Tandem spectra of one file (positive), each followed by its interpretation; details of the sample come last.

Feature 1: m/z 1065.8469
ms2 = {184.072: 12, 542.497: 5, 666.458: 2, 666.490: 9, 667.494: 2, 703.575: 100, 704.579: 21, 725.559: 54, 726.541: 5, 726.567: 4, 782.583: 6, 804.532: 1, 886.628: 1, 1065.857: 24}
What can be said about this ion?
No annotation. tR 5.8 min.

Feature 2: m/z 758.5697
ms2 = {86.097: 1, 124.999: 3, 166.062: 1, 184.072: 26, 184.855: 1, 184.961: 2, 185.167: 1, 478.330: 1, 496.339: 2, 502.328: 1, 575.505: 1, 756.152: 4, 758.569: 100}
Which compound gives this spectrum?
phosphatidylcholine; PC 34:2; C42H80NO8P; [M+H]+. Sum composition; the individual chains are not resolved. tR 6.1 min.
Fragment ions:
  86.097 = C5H12N+
  124.999 = C2H6O4P+
  184.072 = C5H15NO4P+
  496.339 = C24H51NO7P+
  758.569 = C42H81NO8P+ (precursor)

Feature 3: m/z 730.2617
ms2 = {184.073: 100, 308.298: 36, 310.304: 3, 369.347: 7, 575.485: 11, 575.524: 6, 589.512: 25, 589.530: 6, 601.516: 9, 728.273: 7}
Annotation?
Not annotated. tR 6.4 min.

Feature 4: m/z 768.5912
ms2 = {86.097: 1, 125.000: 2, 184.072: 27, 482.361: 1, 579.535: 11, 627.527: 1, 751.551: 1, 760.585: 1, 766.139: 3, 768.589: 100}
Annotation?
Level 3: PC O-36:4 | C44H82NO7P | [M+H]+. tR 6.5 min.
Fragment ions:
  125.000 = C2H6O4P+
  184.072 = C5H15NO4P+
  482.361 = C24H53NO6P+
  579.535 = C37H71O4+
  768.589 = C44H83NO7P+ (precursor)

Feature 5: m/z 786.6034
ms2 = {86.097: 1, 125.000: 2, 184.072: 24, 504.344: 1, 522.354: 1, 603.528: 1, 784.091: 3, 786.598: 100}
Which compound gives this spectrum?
phosphatidylcholine; PC 36:2; C44H84NO8P; [M+H]+. tR 6.7 min.
Fragment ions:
  125.000 = C2H6O4P+
  184.072 = C5H15NO4P+
  522.354 = C26H53NO7P+
  786.598 = C44H85NO8P+ (precursor)

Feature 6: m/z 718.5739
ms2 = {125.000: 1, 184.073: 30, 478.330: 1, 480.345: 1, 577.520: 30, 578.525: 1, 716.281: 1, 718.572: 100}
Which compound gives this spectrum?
Level 3: PC O-32:1 | C40H80NO7P | [M+H]+. tR 6.8 min.
Fragment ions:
  184.073 = C5H15NO4P+
  577.520 = C37H69O4+
  718.572 = C40H81NO7P+ (precursor)

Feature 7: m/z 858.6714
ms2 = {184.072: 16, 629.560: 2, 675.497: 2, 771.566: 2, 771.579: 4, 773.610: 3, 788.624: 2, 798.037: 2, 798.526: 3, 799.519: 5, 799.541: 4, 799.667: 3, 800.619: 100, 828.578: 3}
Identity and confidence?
Not annotated. tR 7.1 min.

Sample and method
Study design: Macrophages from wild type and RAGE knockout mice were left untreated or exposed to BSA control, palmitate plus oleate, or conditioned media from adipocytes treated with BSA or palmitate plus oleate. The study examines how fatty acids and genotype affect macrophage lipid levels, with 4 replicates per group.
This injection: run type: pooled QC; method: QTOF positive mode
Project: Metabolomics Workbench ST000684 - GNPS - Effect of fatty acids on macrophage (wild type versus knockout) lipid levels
Tags: Metabolomics Workbench, ST000684, MS analysis
